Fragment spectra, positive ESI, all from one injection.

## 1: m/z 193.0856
strong (>30%): 193.086 [C11H13O3+ (precursor)]
medium (5-30%): 91.054 [C7H7+] 105.070 [C8H9+ (loss of C3H4O3)] 119.049 [C8H7O+ (loss of C3H6O2)] 121.065 [C8H9O+ (loss of C3H4O2)] 133.065 [C9H9O+ (loss of C2H4O2)] 150.067 [C9H10O2+•] 151.075 [C9H11O2+ (loss of C2H2O)] 161.060 [C10H9O2+ (loss of CH4O)]
weak (<5%): 137.060 [C8H9O2+ (loss of C3H4O)]
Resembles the [M+H-H2O]+ spectrum of Vanylglycol (COc1cc(C(O)CO)ccc1O, m/z 167.0703); the precursor differs by +C2H2. 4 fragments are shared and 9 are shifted. That gives C11H13O3+. The link is tentative. Retention 130 s.

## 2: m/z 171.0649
strong (>30%): 111.044 [C6H7O2+ (loss of C2H4O2)] 139.039 [C7H7O3+ (loss of CH4O)] 148.977
medium (5-30%): 72.045 89.071 89.940 107.950 125.961 130.966 171.065 [C8H11O4+ (precursor)]
Likely formula C8H10O4 ([M+H]+, ion C8H11O4+). Estimated probability 0.98. Retention 34 s.

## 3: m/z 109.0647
strong (>30%): 53.039 [C4H5+ (loss of C3H4O)] 67.055 [C5H7+ (loss of C2H2O)] 79.054 [C6H7+ (loss of CH2O)] 81.034 [C5H5O+ (loss of C2H4)] 81.070 [C6H9+ (loss of CO)] 87.004 109.065 [C7H9O+ (precursor)]
medium (5-30%): 72.937 91.054 [C7H7+ (loss of H2O)] 96.009
Likely formula C7H8O ([M+H]+, ion C7H9O+). Estimated probability 0.96. Retention 123 s.
Ranked candidates for C7H8O [M+H]+: 2-Allylfuran, C=CCc1ccco1 6%; 3-prop-2-enylfuran, C=CCc1ccoc1 4%; not listed 90%

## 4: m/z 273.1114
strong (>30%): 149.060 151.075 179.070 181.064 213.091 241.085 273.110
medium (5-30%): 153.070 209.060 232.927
Unassigned. Retention 111 s.

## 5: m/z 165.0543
strong (>30%): 147.044 [C9H7O2+ (loss of H2O)]
medium (5-30%): 91.054 [C7H7+ (loss of C2H2O3)] 95.049 [C6H7O+ (loss of C3H2O2)] 119.049 [C8H7O+ (loss of CH2O2)] 119.086 123.080 137.096 142.967 147.080 165.055 [C9H9O3+ (precursor)]
Ion formula C9H9O3+; adduct and structure open. Likely class: Cinnamic acids and derivatives. Estimated probability 1.00. Retention 117 s.

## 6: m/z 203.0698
strong (>30%): 96.044 175.075 [C11H11O2+ (loss of CO)] 203.070 [C12H11O3+ (precursor)]
medium (5-30%): 84.960 107.049 [C7H7O+ (loss of C5H4O2)] 131.048 144.057 [C10H8O+•]
Ion formula C12H11O3+; adduct and structure open. Estimated probability 0.92. Retention 69 s.
Ranked candidates for C12H10O3 [M+H]+: 4,6-dihydro-3H-pyrano[3,2-g]chromen-2-one, O=C1CCc2cc3c(cc2O1)OC=CC3 11%; 2-methoxy-4-(4-oxobut-1-ynyl)benzaldehyde, COc1cc(C#CCC=O)ccc1C=O 4%; (6-methoxynaphthalen-1-yl) formate, COc1ccc2c(OC=O)cccc2c1 3%; not listed 82%

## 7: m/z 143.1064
strong (>30%): 71.049 [C4H7O+ (loss of C4H8O)] 84.960 85.065 [C5H9O+ (loss of C3H6O)] 107.085 [C8H11+ (loss of 2 H2O)]
medium (5-30%): 55.055 [C4H7+ (loss of C4H8O2)] 73.065 [C4H9O+ (loss of C4H6O)] 83.086 [C6H11+ (loss of C2H4O2)] 97.101 [C7H13+ (loss of CH2O2)] 125.096 [C8H13O+ (loss of H2O)] 143.106 [C8H15O2+ (precursor)]
Likely formula C8H14O2 ([M+H]+, ion C8H15O2+). Estimated probability 0.88. Retention 50 s.

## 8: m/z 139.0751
strong (>30%): 97.065 [C6H9O+ (loss of C2H2O)] 116.966 139.075 [C8H11O2+ (precursor)]
medium (5-30%): 72.937 74.097 79.054 [C6H7+ (loss of C2H4O2)] 93.070 [C7H9+ (loss of CH2O2)] 113.964 116.972 121.065 [C8H9O+ (loss of H2O)]
Ion formula C8H11O2+; adduct and structure open. Estimated probability 0.95. Retention 55 s.
Ranked candidates for C8H10O2 [M+H]+: 3-Acetyl-2,5-dimethylfuran, CC(=O)c1cc(C)oc1C 22%; 1-(5-methylfuran-2-yl)propan-2-one, CC(=O)Cc1ccc(C)o1 11%; not listed 67%

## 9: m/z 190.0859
strong (>30%): 130.065 [C9H8N+ (loss of C2H4O2)] 158.060 [C10H8NO+ (loss of CH4O)] 190.086 [C11H12NO2+ (precursor)]
medium (5-30%): 131.069 167.978
weak (<5%): 62.047 166.987
Likely formula C11H11NO2 ([M+H]+, ion C11H12NO2+). Estimated probability 0.98. Retention 44 s.

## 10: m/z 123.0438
strong (>30%): 95.049 [C6H7O+ (loss of CO)] 123.044 [C7H7O2+ (precursor)]
medium (5-30%): 53.039 [C4H5+ (loss of C3H2O2)] 67.055 [C5H7+ (loss of C2O2)] 79.054 [C6H7+ (loss of CO2)] 81.070 93.070 95.085
weak (<5%): 81.034 [C5H5O+ (loss of C2H2O)] 96.053
Ion formula C7H7O2+; adduct and structure open. Estimated probability 0.92. Retention 77 s.

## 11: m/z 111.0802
strong (>30%): 55.055 [C4H7+ (loss of C3H4O)] 70.942 83.086 [C6H11+ (loss of CO)] 88.952 111.080 [C7H11O+ (precursor)]
medium (5-30%): 55.018 [C3H3O+ (loss of C4H8)] 69.034 [C4H5O+ (loss of C3H6)] 83.049 [C5H7O+ (loss of C2H4)] 87.004 93.070 [C7H9+ (loss of H2O)]
Ion formula C7H11O+; adduct and structure open. Estimated probability 1.00. Retention 43 s.

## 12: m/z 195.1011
strong (>30%): 113.964 135.044 [C8H7O2+ (loss of C3H8O)]
medium (5-30%): 58.066 107.049 [C7H7O+ (loss of C4H8O2)] 111.044 [C6H7O2+ (loss of C5H8O)] 131.086 [C10H11+ (loss of CH2O2 + H2O)] 131.974 136.048 149.096 [C10H13O+ (loss of CH2O2)] 195.101 [C11H15O3+ (precursor)]
Likely formula C11H14O3 ([M+H]+, ion C11H15O3+). Estimated probability 0.93. Retention 83 s.

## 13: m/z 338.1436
strong (>30%): 95.049 [C6H7O+] 123.044 [C7H7O2+] 141.055 [C7H9O3+]
medium (5-30%): 67.055 [C5H7+] 159.065 [C7H11O4+]
Likely formula C13H20O9 ([M+NH4]+, ion C13H24NO9+). Estimated probability 0.99. Retention 28 s.

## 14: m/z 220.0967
strong (>30%): 178.086 [C10H12NO2+ (loss of C2H2O)] 220.097 [C12H14NO3+ (precursor)]
medium (5-30%): 84.960 90.055 [C3H8NO2+] 161.059 [C10H9O2+ (loss of C2H5NO)] 174.091 [C11H12NO+ (loss of CH2O2)] 202.087 [C12H12NO2+ (loss of H2O)]
weak (<5%): 134.060 [C8H8NO+ (loss of C4H6O2)] 196.934 202.104
Ion formula C12H14NO3+; adduct and structure open. Estimated probability 0.98. Retention 36 s.

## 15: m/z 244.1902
strong (>30%): 226.180 [C13H24NO2+ (loss of H2O)] 244.190 [C13H26NO3+ (precursor)]
medium (5-30%): 130.086 [C6H12NO2+] 166.159 [C11H20N+ (loss of C2H6O3)]
weak (<5%): 58.065 [C3H8N+] 208.169 [C13H22NO+ (loss of 2 H2O)] 223.853
Ion formula C13H26NO3+; adduct and structure open. Estimated probability 0.97. Retention 109 s.

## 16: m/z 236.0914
strong (>30%): 87.044 [C4H7O2+] 150.055 [C8H8NO2+ (loss of C4H6O2)] 236.092 [C12H14NO4+ (precursor)]
medium (5-30%): 122.060 [C7H8NO+]
weak (<5%): 86.060 98.975 132.044 [C8H6NO+] 149.071 151.058 218.081
Ion formula C12H14NO4+; adduct and structure open. Estimated probability 1.00. Retention 22 s.

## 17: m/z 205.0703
strong (>30%): 56.965 69.034 [C4H5O+] 73.029 [C3H5O2+] 85.028 [C4H5O2+] 97.028 [C5H5O2+] 115.039 [C5H7O3+ (loss of C3H6O3)] 143.034 [C6H7O4+ (loss of C2H6O2)] 160.076 188.071
medium (5-30%): 87.044 [C4H7O2+]
Ion formula C8H13O6+; adduct and structure open. Estimated probability 0.99. Retention 23 s.

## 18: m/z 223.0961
strong (>30%): 177.091 [C11H13O2+ (loss of CH2O2)] 223.096 [C12H15O4+ (precursor)]
medium (5-30%): 115.054 [C9H7+] 117.070 [C9H9+] 121.065 [C8H9O+] 137.060 [C8H9O2+ (loss of C4H6O2)] 145.065 [C10H9O+ (loss of C2H6O3)] 163.075 [C10H11O2+ (loss of C2H4O2)] 187.075 [C12H11O2+ (loss of 2 H2O)] 205.085 [C12H13O3+ (loss of H2O)]
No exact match. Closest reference: 6-hydroxy-8-methoxy-3-methyl-3,4-dihydroisocoumarin, COc1cc(O)cc2c1C(=O)OC(C)C2 ([M+H]+ 209.0808), shifted by +14.0157 (+CH2). 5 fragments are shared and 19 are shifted. Formula C12H14O4, [M+H]+. The formula is firmer than the structure. Retention 81 s.

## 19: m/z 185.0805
strong (>30%): 93.070 [C7H9+ (loss of C2H4O4)] 111.080 [C7H11O+ (loss of C2H2O3)] 139.075 [C8H11O2+ (loss of CH2O2)]
medium (5-30%): 55.018 [C3H3O+] 84.960 85.029 [C4H5O2+] 97.065 [C6H9O+ (loss of C3H4O3)] 121.065 [C8H9O+ (loss of CH2O2 + H2O)] 167.034 167.071 [C9H11O3+ (loss of H2O)]
Likely formula C9H12O4 ([M+H]+, ion C9H13O4+). Estimated probability 0.86. Retention 42 s.

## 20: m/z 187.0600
strong (>30%): 88.022 127.039 [C6H7O3+ (loss of C2H4O2)] 155.034 [C7H7O4+ (loss of CH4O)]
medium (5-30%): 83.086 93.042 109.029 [C6H5O2+ (loss of C2H6O3)] 134.999 141.055 [C7H9O3+ (loss of CH2O2)] 163.940 187.061 [C8H11O5+ (precursor)]
Likely formula C8H10O5 ([M+H]+, ion C8H11O5+). Estimated probability 0.94. Retention 102 s.
Ranked candidates for C8H10O5 [M+H]+: dimethyl (2Z,4E)-2-hydroxyhexa-2,4-dienedioate, COC(=O)C=CC=C(O)C(=O)OC 7%; 4R-Talactone B, COC(=O)CC1=C(O)C(=O)OC1C 3%; not listed 90%

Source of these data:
Mass spectrometer: Q Exactive
Preparation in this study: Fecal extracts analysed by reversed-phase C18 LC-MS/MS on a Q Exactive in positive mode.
Run type: medium control
Title: ONR Primary - Rat - fecal
